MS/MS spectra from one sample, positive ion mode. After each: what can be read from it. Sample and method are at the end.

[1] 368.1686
- 81.033	87 <C5H5O+>
- 81.070	187 <C6H9+>
- 95.085	385 <C7H11+>
- 123.044	117 <C7H7O2+>
- 123.080	597 <C8H11O+>
- 141.091	95 <C8H13O2+>
- 151.039	74 <C8H7O3+>
- 167.034	202 <C8H7O4+>
- 169.049	178 <C8H9O4+ loss of C10H17NO3>
- 177.054	45 <C10H9O3+ loss of C8H17NO4>
- 193.049	240 <C10H9O4+ loss of C8H17NO3>
- 195.029	285 <C9H7O5+ loss of C9H19NO2>
- 205.049	80 <C11H9O4+ loss of C7H17NO3>
- 245.117	52 <C15H17O3+ loss of C3H9NO4>
- 273.112	185 <C16H17O4+ loss of C2H9NO3>
- 291.122	1000 <C16H19O5+ loss of C2H7NO2>
- 292.126	120
- 327.083	45
Identity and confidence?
Likely formula C18H22O7 ([M+NH4]+, ion C18H26NO7+). Elutes at 4.4 min.
Structure candidates for C18H22O7 [M+NH4]+, most likely first: CC(=O)OC1CCCC(C)OC(=O)Cc2cc(O)cc(O)c2C(=O)C1 (in silico), p=0.15; Alterchromanone A, CC(=O)OC(C)CCCC1CC(=O)c2c(CC(=O)O)cc(O)cc2O1, p=0.06; other, p=0.79

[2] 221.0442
- 81.070	11
- 103.054	15
- 107.049	61 <C7H7O+ loss of C4H2O4>
- 121.065	54 <C8H9O+ loss of C3O4>
- 131.049	43 <C9H7O+ loss of C2H2O4>
- 135.044	20
- 147.044	71 <C9H7O2+ loss of C2H2O3>
- 149.059	152 <C9H9O2+ loss of C2O3>
- 159.044	14
- 165.054	11
- 175.039	72 <C10H7O3+ loss of CH2O2>
- 175.075	16
- 177.054	1000 <C10H9O3+ loss of CO2>
- 178.058	63
- 192.073	14
- 193.049	16
- 203.034	16
- 221.044	423 <precursor>
Identity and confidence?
The ion is C11H9O5+. Elutes at 4.4 min.

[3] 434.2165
- 58.065	78 <C3H8N+>
- 81.070	46 <C6H9+>
- 86.096	48 <C5H12N+>
- 95.085	34
- 132.102	45 <C6H14NO2+>
- 160.075	56 <C10H10NO+>
- 163.039	122 <C9H7O3+>
- 181.049	57 <C9H9O4+>
- 189.018	82
- 197.128	39
- 205.049	54 <C11H9O4+>
- 207.029	127 <C10H7O5+>
- 217.049	45 <C12H9O4+>
- 257.117	78 <C16H17O3+ loss of C7H15NO4>
- 285.112	56 <C17H17O4+ loss of C6H15NO3>
- 303.122	1000 <C17H19O5+ loss of C6H13NO2>
- 304.126	111
- 378.050	67
Annotation?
The ion is C23H32NO7+. Elutes at 4.2 min.

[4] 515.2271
- 81.070	675 <C6H9+>
- 95.085	639 <C7H11+>
- 111.007	224 <C5H3O3+>
- 123.044	142 <C7H7O2+>
- 123.080	528 <C8H11O+>
- 149.059	185 <C9H9O2+>
- 151.072	611
- 165.091	349 <C10H13O2+>
- 193.049	281 <C10H9O4+>
- 207.101	570 <C12H15O3+>
- 219.101	269 <C13H15O3+>
- 225.112	336 <C12H17O4+>
- 273.112	206 <C16H17O4+>
- 287.163	465 <C18H23O3+>
- 291.122	148 <C16H19O5+>
- 305.174	492 <C18H25O4+>
- 329.174	529 <C20H25O4+ loss of C8H10O5>
- 347.185	1000 <C20H27O5+ loss of C8H8O4>
Identity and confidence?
Ion formula probably C28H35O9+. Elutes at 4.6 min.

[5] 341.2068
- 55.054	124 <C4H7+>
- 69.070	100 <C5H9+>
- 90.055	158 <C3H8NO2+>
- 95.085	84 <C7H11+>
- 97.101	875 <C7H13+>
- 100.076	83 <C5H10NO+>
- 125.096	1000 <C8H13O+>
- 127.050	102 <C5H7N2O2+>
- 128.070	229 <C6H10NO2+>
- 167.143	163 <C11H19O+ loss of C6H10N2O4>
- 169.159	122 <C11H21O+ loss of C6H8N2O4>
- 173.055	88 <C6H9N2O4+ loss of C11H20O>
- 182.117	106 <C10H16NO2+ loss of C7H13NO3>
- 197.092	160 <C9H13N2O3+ loss of C8H16O2>
- 224.164	275 <C13H22NO2+ loss of C4H7NO3>
- 252.159	773 <C14H22NO3+ loss of C3H7NO2>
- 270.170	141 <C14H24NO4+ loss of C3H5NO>
- 278.050	95
Best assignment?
Ion formula probably C17H29N2O5+. Elutes at 4.7 min.

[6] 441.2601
- 81.070	10 <C6H9+>
- 95.085	14 <C7H11+>
- 121.065	10 <C8H9O+>
- 123.080	10 <C8H11O+>
- 161.057	12 <C8H10NaO2+>
- 177.088	14 <C9H14NaO2+>
- 191.068	208 <C9H12NaO3+>
- 192.075	75
- 207.099	8
- 273.147	8
- 299.162	10 <C17H24NaO3+ loss of C8H14O2>
- 303.157	12 <C16H24NaO4+ loss of C9H14O>
- 305.172	9 <C16H26NaO4+ loss of C9H12O>
- 327.088	18
- 327.156	59 <C18H24NaO4+ loss of C7H14O>
- 328.163	31 <C18H25NaO4+•>
- 423.258	17
- 441.263	1000 <precursor>
What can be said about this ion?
Likely formula C25H38O5 ([M+Na]+, ion C25H38NaO5+). Elutes at 4.4 min.

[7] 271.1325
- 157.101	64 <C12H13+ loss of C5H6O3>
- 169.101	43 <C13H13+ loss of C4H6O3>
- 171.117	56 <C13H15+ loss of C4H4O3>
- 173.096	49 <C12H13O+ loss of C5H6O2>
- 183.117	155 <C14H15+ loss of C3H4O3>
- 187.112	49 <C13H15O+ loss of C4H4O2>
- 197.132	122 <C15H17+ loss of C2H2O3>
- 199.111	49 <C14H15O+ loss of C3H4O2>
- 201.091	151 <C13H13O2+ loss of C4H6O>
- 201.127	59 <C14H17O+ loss of C3H2O2>
- 211.111	77 <C15H15O+ loss of C2H4O2>
- 225.127	182 <C16H17O+ loss of CH2O2>
- 227.106	91 <C15H15O2+ loss of C2H4O>
- 229.122	42 <C15H17O2+ loss of C2H2O>
- 243.138	599 <C16H19O2+ loss of CO>
- 244.141	61
- 253.122	319 <C17H17O2+ loss of H2O>
- 271.132	1000 <precursor>
Best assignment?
The ion is C17H19O3+. May be an in-source fragment. Elutes at 4.3 min.

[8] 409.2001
- 137.060	91 <C8H9O2+>
- 197.132	64 <C15H17+>
- 237.127	48 <C17H17O+ loss of C8H12O4>
- 253.122	65 <C17H17O2+ loss of C8H12O3>
- 263.143	58 <C19H19O+ loss of C6H10O4>
- 271.131	75
- 279.174	52 <C20H23O+ loss of C5H6O4>
- 289.158	92 <C21H21O+ loss of C4H8O4>
- 303.174	89 <C22H23O+ loss of C3H6O4>
- 305.153	60 <C21H21O2+ loss of C4H8O3>
- 307.168	62 <C21H23O2+ loss of C4H6O3>
- 321.184	93 <C22H25O2+ loss of C3H4O3>
- 331.168	133 <C23H23O2+ loss of C2H6O3>
- 349.179	165 <C23H25O3+ loss of C2H4O2>
- 373.178	87 <C25H25O3+ loss of 2 H2O>
- 391.190	1000 <C25H27O4+ loss of H2O>
- 392.193	172
- 409.202	90 <precursor>
Best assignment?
The ion is C25H29O5+. Elutes at 4.8 min.

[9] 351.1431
- 67.054	110 <C5H7+>
- 81.033	176 <C5H5O+>
- 81.070	362 <C6H9+>
- 95.085	872 <C7H11+>
- 123.044	247 <C7H7O2+>
- 123.080	1000 <C8H11O+>
- 141.091	125 <C8H13O2+>
- 151.039	124 <C8H7O3+>
- 167.034	408 <C8H7O4+ loss of C10H16O3>
- 169.049	266 <C8H9O4+ loss of C10H14O3>
- 177.054	111 <C10H9O3+ loss of C8H14O4>
- 193.049	404 <C10H9O4+ loss of C8H14O3>
- 195.029	387 <C9H7O5+ loss of C9H16O2>
- 205.049	157 <C11H9O4+ loss of C7H14O3>
- 245.117	144 <C15H17O3+ loss of C3H6O4>
- 273.112	345 <C16H17O4+ loss of C2H6O3>
- 291.122	576 <C16H19O5+ loss of C2H4O2>
- 347.079	104
Best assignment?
Likely formula C18H22O7 ([M+H]+, ion C18H23O7+). Elutes at 4.4 min.
Structure candidates for C18H22O7 [M+H]+, most likely first: Alterchromanone A, CC(=O)OC(C)CCCC1CC(=O)c2c(CC(=O)O)cc(O)cc2O1, p=0.10; CC(=O)OC1CCCC(C)OC(=O)Cc2cc(O)cc(O)c2C(=O)C1 (in silico), p=0.08; other, p=0.82

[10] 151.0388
- 67.054	85 <C5H7+ loss of C3O3>
- 68.997	95 <C3HO2+ loss of C5H6O>
- 79.054	60 <C6H7+ loss of C2O3>
- 81.070	39
- 91.054	42
- 95.049	248 <C6H7O+ loss of C2O2>
- 95.085	55
- 105.070	113
- 107.049	32
- 107.085	71
- 109.065	65
- 110.060	181
- 123.044	1000 <C7H7O2+ loss of CO>
- 123.080	84
- 124.047	45
- 133.065	63
- 133.101	92
- 151.039	911 <precursor>
Annotation?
The ion is C8H7O3+. Elutes at 4.5 min.

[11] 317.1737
- 85.028	112 <C4H5O2+>
- 93.070	129 <C7H9+>
- 97.065	460 <C6H9O+>
- 109.065	582 <C7H9O+>
- 111.080	900 <C7H11O+>
- 134.096	471
- 135.080	143 <C9H11O+ loss of C10H14O3>
- 137.096	112 <C9H13O+ loss of C10H12O3>
- 139.075	111 <C8H11O2+ loss of C11H14O2>
- 151.075	1000 <C9H11O2+ loss of C10H14O2>
- 161.096	146 <C11H13O+ loss of C8H12O3>
- 165.091	215 <C10H13O2+ loss of C9H12O2>
- 177.091	156 <C11H13O2+ loss of C8H12O2>
- 179.106	294 <C11H15O2+ loss of C8H10O2>
- 219.101	137 <C13H15O3+ loss of C6H10O>
- 257.153	114 <C17H21O2+ loss of C2H4O2>
- 275.164	192 <C17H23O3+ loss of C2H2O>
- 317.174	356 <precursor>
Best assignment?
Ion formula probably C19H25O4+. Elutes at 4.4 min.

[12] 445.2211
- 81.070	361 <C6H9+>
- 93.070	670 <C7H9+>
- 95.085	697 <C7H11+>
- 109.065	396 <C7H9O+>
- 121.065	761 <C8H9O+>
- 123.080	657 <C8H11O+>
- 136.062	375
- 139.075	347 <C8H11O2+>
- 149.060	541 <C9H9O2+>
- 161.096	368 <C11H13O+>
- 167.070	1000 <C9H11O3+>
- 173.096	429 <C12H13O+>
- 259.132	379 <C16H19O3+ loss of C9H14O4>
- 409.202	467
- 409.274	445
- 427.213	363
- 427.285	443
- 445.223	975 <precursor>
Best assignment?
The ion is C25H33O7+. Elutes at 4.5 min.

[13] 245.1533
- 81.070	155 <C6H9+ loss of C10H12O2>
- 119.085	129 <C9H11+ loss of C7H10O2>
- 143.085	107 <C11H11+ loss of C5H10O2>
- 151.039	173
- 157.101	167 <C12H13+ loss of C4H8O2>
- 161.059	113 <C10H9O2+ loss of C6H12>
- 161.096	552 <C11H13O+ loss of C5H8O>
- 167.088	130
- 171.117	105 <C13H15+ loss of C3H6O2>
- 177.054	116
- 183.117	228 <C14H15+ loss of C2H6O2>
- 185.132	112 <C14H17+ loss of C2H4O2>
- 199.148	289 <C15H19+ loss of CH2O2>
- 201.127	545 <C14H17O+ loss of C2H4O>
- 209.132	470 <C16H17+ loss of 2 H2O>
- 227.108	145
- 227.143	487 <C16H19O+ loss of H2O>
- 245.153	1000 <precursor>
Identity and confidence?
Formula only (level 4): ion C16H21O2+; adduct uncertain. Elutes at 4.2 min.

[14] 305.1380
- 55.054	175 <C4H7+>
- 59.049	81 <C3H7O+>
- 71.049	93 <C4H7O+>
- 81.070	1000 <C6H9+>
- 95.085	82 <C7H11+>
- 113.060	446 <C6H9O2+ loss of C11H12O3>
- 113.096	576 <C7H13O+ loss of C10H8O4>
- 177.054	85 <C10H9O3+ loss of C7H12O2>
- 189.054	358 <C11H9O3+ loss of C6H12O2>
- 191.070	227 <C11H11O3+ loss of C6H10O2>
- 203.070	78 <C12H11O3+ loss of C5H10O2>
- 217.049	196 <C12H9O4+ loss of C5H12O>
- 227.106	116 <C15H15O2+ loss of C2H6O3>
- 231.101	124 <C14H15O3+ loss of C3H6O2>
- 245.117	165 <C15H17O3+ loss of C2H4O2>
- 259.096	80 <C15H15O4+ loss of C2H6O>
- 273.112	503 <C16H17O4+ loss of CH4O>
- 305.137	128 <precursor>
Which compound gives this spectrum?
The ion is C17H21O5+. Elutes at 4.1 min.

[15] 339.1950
- 109.065	866 <C7H9O+>
- 123.080	241 <C8H11O+>
- 147.080	636 <C10H11O+ loss of C12H16O2>
- 151.075	457 <C9H11O2+ loss of C13H16O>
- 157.101	936 <C12H13+ loss of C10H14O3>
- 173.096	629 <C12H13O+ loss of C10H14O2>
- 183.117	194 <C14H15+ loss of C8H12O3>
- 201.127	203 <C14H17O+ loss of C8H10O2>
- 221.132	220 <C17H17+ loss of C5H10O3>
- 225.127	196 <C16H17O+ loss of C6H10O2>
- 227.143	519 <C16H19O+ loss of C6H8O2>
- 239.143	297 <C17H19O+ loss of C5H8O2>
- 243.137	237 <C16H19O2+ loss of C6H8O>
- 279.174	429 <C20H23O+ loss of C2H4O2>
- 281.153	233 <C19H21O2+ loss of C3H6O>
- 297.184	581 <C20H25O2+ loss of C2H2O>
- 321.184	195 <C22H25O2+ loss of H2O>
- 339.194	1000 <precursor>
What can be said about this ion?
The ion is C22H27O3+. Elutes at 4.5 min.

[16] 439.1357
- 81.070	13 <C6H9+>
- 95.085	13 <C7H11+>
- 123.080	12 <C8H11O+>
- 149.074	12
- 184.133	15
- 189.052	10 <C9H10NaO3+>
- 191.031	12 <C8H8NaO4+>
- 229.083	11 <C12H14NaO3+>
- 233.042	18 <C10H10NaO5+>
- 234.177	30
- 265.190	12
- 271.094	27 <C14H16NaO4+ loss of C8H8O4>
- 311.125	14 <C17H20NaO4+ loss of C5H4O4>
- 313.103	18 <C16H18NaO5+ loss of C6H6O3>
- 355.114	29 <C18H20NaO6+ loss of C4H4O2>
- 395.145	120 <C21H24NaO6+ loss of CO2>
- 396.148	21
- 439.135	1000 <precursor>
Annotation?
Likely formula C22H24O8 ([M+Na]+, ion C22H24NaO8+). Elutes at 4.1 min.

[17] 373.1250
- 55.054	72 <C4H7+>
- 67.054	25 <C5H7+>
- 69.070	13
- 79.054	68 <C6H7+>
- 81.070	43 <C6H9+>
- 95.085	12
- 97.101	51 <C7H13+>
- 107.085	31 <C8H11+>
- 125.096	22 <C8H13O+>
- 245.104	17
- 266.175	18
- 305.104	11
- 311.115	10
- 313.104	490 <C16H18NaO5+ loss of C2H4O2>
- 314.108	52
- 349.096	16
- 354.132	22
- 373.125	1000 <precursor>
What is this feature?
Likely formula C18H22O7 ([M+Na]+, ion C18H22NaO7+). Elutes at 4.5 min.
Structure candidates for C18H22O7 [M+Na]+, most likely first: Alterchromanone A, CC(=O)OC(C)CCCC1CC(=O)c2c(CC(=O)O)cc(O)cc2O1, p=0.09; CC(=O)OC1CCCC(C)OC(=O)Cc2cc(O)cc(O)c2C(=O)C1 (in silico), p=0.04; other, p=0.87

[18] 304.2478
- 74.024	111 <C2H4NO2+>
- 81.070	118 <C6H9+>
- 95.085	65 <C7H11+>
- 109.101	43 <C8H13+ loss of C8H21NO4>
- 113.060	1000 <C6H9O2+ loss of C10H25NO2>
- 114.063	40
- 121.101	68 <C9H13+ loss of C7H21NO4>
- 219.029	43
- 222.221	253 <C15H28N+ loss of CH6O4>
- 235.148	124
- 240.232	206 <C15H30NO+ loss of CH2O2 + H2O>
- 244.068	71
- 245.044	74
- 259.096	54
- 263.164	40
- 268.227	149 <C16H30NO2+ loss of 2 H2O>
- 286.237	442 <C16H32NO3+ loss of H2O>
- 287.091	102
What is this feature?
Likely formula C16H33NO4 ([M+H]+, ion C16H34NO4+). Elutes at 4.2 min.

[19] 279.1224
- 67.054	72 <C5H7+>
- 69.070	31
- 81.070	121 <C6H9+ loss of C9H10O5>
- 93.070	36
- 95.085	114 <C7H11+ loss of C8H8O5>
- 107.085	31
- 109.101	71 <C8H13+ loss of C7H6O5>
- 123.117	38
- 149.023	62 <C8H5O3+ loss of C7H14O2>
- 149.059	59 <C9H9O2+ loss of C6H10O3>
- 177.054	58 <C10H9O3+ loss of C5H10O2>
- 215.143	100
- 219.065	31
- 233.117	936 <C14H17O3+ loss of CH2O2>
- 234.120	80
- 243.138	71
- 261.112	1000 <C15H17O4+ loss of H2O>
- 262.115	93
Best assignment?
Likely formula C15H18O5 ([M+H]+, ion C15H19O5+). Elutes at 4.6 min.

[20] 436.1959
- 72.081	259 <C4H10N+>
- 81.070	158 <C6H9+>
- 95.085	229 <C7H11+>
- 123.080	451 <C8H11O+>
- 151.075	275 <C9H11O2+>
- 193.049	163 <C10H9O4+>
- 205.049	154 <C11H9O4+>
- 222.149	200 <C13H20NO2+>
- 227.106	180 <C15H15O2+>
- 240.159	112 <C13H22NO3+ loss of C9H8O5>
- 255.101	305 <C16H15O3+ loss of C6H15NO5>
- 273.112	666 <C16H17O4+ loss of C6H13NO4>
- 283.096	103
- 291.122	272 <C16H19O5+ loss of C6H11NO3>
- 301.106	396 <C17H17O5+ loss of C5H13NO3>
- 319.117	1000 <C17H19O6+ loss of C5H11NO2>
- 320.120	104
- 419.203	113
Annotation?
The ion is C22H30NO8+. Elutes at 4.3 min.

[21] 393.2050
- 93.070	354 <C7H9+>
- 121.065	804 <C8H9O+>
- 123.044	224 <C7H7O2+>
- 149.060	434 <C9H9O2+>
- 157.101	342 <C12H13+>
- 227.143	161 <C16H19O+ loss of C9H10O3>
- 235.148	214 <C18H19+ loss of C7H10O4>
- 239.143	235 <C17H19O+ loss of C8H10O3>
- 243.138	171 <C16H19O2+ loss of C9H10O2>
- 261.162	219
- 271.131	232
- 281.153	169 <C19H21O2+ loss of C6H8O2>
- 305.189	220 <C22H25O+ loss of C3H4O3>
- 333.184	365 <C23H25O2+ loss of C2H4O2>
- 347.200	169 <C24H27O2+ loss of CH2O2>
- 357.183	161 <C25H25O2+ loss of 2 H2O>
- 375.194	378 <C25H27O3+ loss of H2O>
- 393.205	1000 <precursor>
Annotation?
The ion is C25H29O4+. Elutes at 4.2 min.

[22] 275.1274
- 79.054	290 <C6H7+ loss of C10H12O4>
- 81.070	962 <C6H9+ loss of C10H10O4>
- 107.085	671 <C8H11+ loss of C8H8O4>
- 123.044	136 <C7H7O2+ loss of C9H12O2>
- 151.039	400 <C8H7O3+ loss of C8H12O>
- 161.059	209 <C10H9O2+ loss of C6H10O2>
- 163.039	177 <C9H7O3+ loss of C7H12O>
- 177.054	519 <C10H9O3+ loss of C6H10O>
- 179.034	348 <C9H7O4+ loss of C7H12>
- 181.049	750 <C9H9O4+ loss of C7H10>
- 187.075	137 <C12H11O2+ loss of C4H8O2>
- 193.049	409 <C10H9O4+ loss of C6H10>
- 205.049	580 <C11H9O4+ loss of C5H10>
- 215.070	173 <C13H11O3+ loss of C3H8O>
- 229.122	316 <C15H17O2+ loss of CH2O2>
- 247.133	400 <C15H19O3+ loss of CO>
- 257.117	268 <C16H17O3+ loss of H2O>
- 275.127	1000 <precursor>
Identity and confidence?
The ion is C16H19O4+. Elutes at 4.6 min.

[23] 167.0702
- 67.054	65
- 79.054	221 <C6H7+ loss of C3H4O3>
- 81.070	73 <C6H9+ loss of C3H2O3>
- 84.960	257
- 91.054	85 <C7H7+ loss of C2H4O3>
- 93.070	517 <C7H9+ loss of C2H2O3>
- 95.085	130
- 97.065	73
- 102.970	67
- 107.049	710 <C7H7O+ loss of C2H4O2>
- 107.085	87
- 111.044	91 <C6H7O2+ loss of C3H4O>
- 121.065	736 <C8H9O+ loss of CH2O2>
- 121.101	155
- 125.060	220
- 149.059	1000 <C9H9O2+ loss of H2O>
- 149.096	77
- 167.070	880 <precursor>
Annotation?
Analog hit: Terrein | CC=CC1=CC(=O)C(O)C1O | [M+H]+ | delta +12.0000 | +C. 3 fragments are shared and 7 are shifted. Formula C9H10O3, [M+H]+. Treat the relationship as a lead only. Elutes at 4.2 min.

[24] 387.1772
- 81.070	29 <C6H9+>
- 95.085	27 <C7H11+>
- 123.044	10
- 123.080	23 <C8H11O+>
- 167.034	11
- 191.068	9
- 193.049	13 <C10H9O4+ loss of C10H19NaO2>
- 233.078	14 <C11H14NaO4+ loss of C9H14O2>
- 247.167	24 <C14H24NaO2+ loss of C6H4O4>
- 249.073	42 <C11H14NaO5+ loss of C9H14O>
- 250.081	205 <C11H15NaO5+•>
- 251.088	52 <C11H16NaO5+ loss of C9H12O>
- 313.104	14 <C16H18NaO5+ loss of C4H10O>
- 345.130	316 <C17H22NaO6+ loss of C3H6>
- 346.133	107
- 347.134	9
- 369.165	12
- 387.176	1000 <precursor>
Annotation?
Likely formula C20H28O6 ([M+Na]+, ion C20H28NaO6+). Elutes at 4.1 min.

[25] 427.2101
- 81.070	538 <C6H9+>
- 93.070	623 <C7H9+>
- 95.085	722 <C7H11+>
- 105.070	429 <C8H9+>
- 107.085	424 <C8H11+>
- 109.065	687 <C7H9O+>
- 119.085	563 <C9H11+>
- 121.065	535 <C8H9O+>
- 123.080	813 <C8H11O+>
- 145.101	412 <C11H13+>
- 151.075	473 <C9H11O2+>
- 171.116	495 <C13H15+>
- 173.096	405 <C12H13O+>
- 227.142	393 <C16H19O+>
- 267.174	655 <C19H23O+ loss of C6H8O5>
- 367.188	400
- 409.200	405 <C25H29O5+ loss of H2O>
- 427.210	1000 <precursor>
Which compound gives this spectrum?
The ion is C25H31O6+. Elutes at 4.7 min.

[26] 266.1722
- 81.070	143 <C6H9+ loss of C7H16NNaO3>
- 83.049	89 <C5H7O+ loss of C8H18NNaO2>
- 95.085	165 <C7H11+ loss of C6H14NNaO3>
- 97.101	150 <C7H13+ loss of C6H12NNaO3>
- 107.049	160 <C7H7O+ loss of C6H18NNaO2>
- 123.044	1000 <C7H7O2+ loss of C6H18NNaO>
- 123.080	102 <C8H11O+ loss of C5H14NNaO2>
- 124.047	125
- 137.060	389 <C8H9O2+ loss of C5H16NNaO>
- 139.039	258
- 151.075	232
- 163.075	138
- 168.078	325
- 203.106	252
- 229.122	134
- 247.097	99
- 247.133	163
- 266.173	329 <precursor>
Best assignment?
The ion is C13H25NNaO3+. Another ion of the same compound would help confirm this. Elutes at 4.6 min.

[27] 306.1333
- 55.054	89 <C4H7+>
- 81.070	139 <C6H9+>
- 95.085	83 <C7H11+>
- 109.065	92 <C7H9O+ loss of C9H11NO4>
- 113.060	106 <C6H9O2+ loss of C10H11NO3>
- 137.060	130 <C8H9O2+ loss of C8H11NO3>
- 177.054	74 <C10H9O3+ loss of C6H11NO2>
- 187.039	138 <C11H7O3+ loss of C5H13NO2>
- 189.054	103 <C11H9O3+ loss of C5H11NO2>
- 205.049	90 <C11H9O4+ loss of C5H11NO>
- 233.044	268 <C12H9O5+ loss of C4H11N>
- 243.101	205 <C15H15O3+ loss of CH5NO2>
- 247.060	677 <C13H11O5+ loss of C3H9N>
- 259.096	226 <C15H15O4+ loss of CH5NO>
- 271.096	155 <C16H15O4+ loss of H2O + NH3>
- 287.092	191
- 289.107	1000 <C16H17O5+ loss of NH3>
- 290.110	94
Best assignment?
Likely formula C16H16O5 ([M+NH4]+, ion C16H20NO5+). Elutes at 4.5 min.

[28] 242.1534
- 143.085	42 <C11H11+ loss of C5H9NO>
- 157.101	72 <C12H13+ loss of C4H7NO>
- 159.117	51 <C12H15+ loss of C4H5NO>
- 173.132	47 <C13H17+ loss of C3H3NO>
- 182.109	44 <C14H14+•>
- 183.117	147 <C14H15+ loss of C2H5NO>
- 184.111	54 <C13H14N+ loss of C3H6O>
- 185.120	198 <C13H15N+•>
- 197.132	174 <C15H17+ loss of CH3NO>
- 199.112	33 <C14H15O+ loss of C2H5N>
- 199.135	60 <C14H17N+•>
- 201.128	207 <C14H17O+ loss of C2H3N>
- 209.120	59 <C15H15N+•>
- 215.143	315 <C15H19O+ loss of HCN>
- 224.143	52 <C16H18N+ loss of H2O>
- 225.127	59 <C16H17O+ loss of NH3>
- 227.130	68 <C15H17NO+•>
- 242.153	1000 <precursor>
Which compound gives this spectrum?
The ion is C16H20NO+. Elutes at 4.5 min.

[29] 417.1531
- 81.070	59 <C6H9+>
- 95.085	89 <C7H11+>
- 123.080	139 <C8H11O+>
- 127.039	88 <C6H7O3+>
- 134.096	56
- 139.039	558 <C7H7O3+>
- 147.080	70 <C10H11O+>
- 153.054	110 <C8H9O3+>
- 165.054	64 <C9H9O3+>
- 165.091	61 <C10H13O2+>
- 179.034	306 <C9H7O4+>
- 193.049	156 <C10H9O4+>
- 207.101	777 <C12H15O3+>
- 208.105	62
- 231.101	262 <C14H15O3+ loss of C8H10O5>
- 247.166	164
- 249.112	1000 <C14H17O4+ loss of C8H8O4>
- 250.115	89
What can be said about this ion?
Likely formula C22H24O8 ([M+H]+, ion C22H25O8+). Elutes at 4.2 min.

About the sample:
Sample origin: Alternaria
Mass spectrometer: Q Exactive
Preparation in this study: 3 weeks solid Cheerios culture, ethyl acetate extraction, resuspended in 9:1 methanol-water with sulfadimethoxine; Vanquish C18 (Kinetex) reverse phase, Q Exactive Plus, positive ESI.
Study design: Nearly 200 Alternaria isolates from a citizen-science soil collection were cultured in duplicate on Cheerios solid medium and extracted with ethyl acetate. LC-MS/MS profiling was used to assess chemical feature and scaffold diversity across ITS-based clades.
Sample metadata: time: 3 weeks; material: fungal culture extract; method: C18 reverse phase, positive ESI, Q Exactive; extract: ethyl acetate
Study: Chemical and Genetic Fungal Diversity
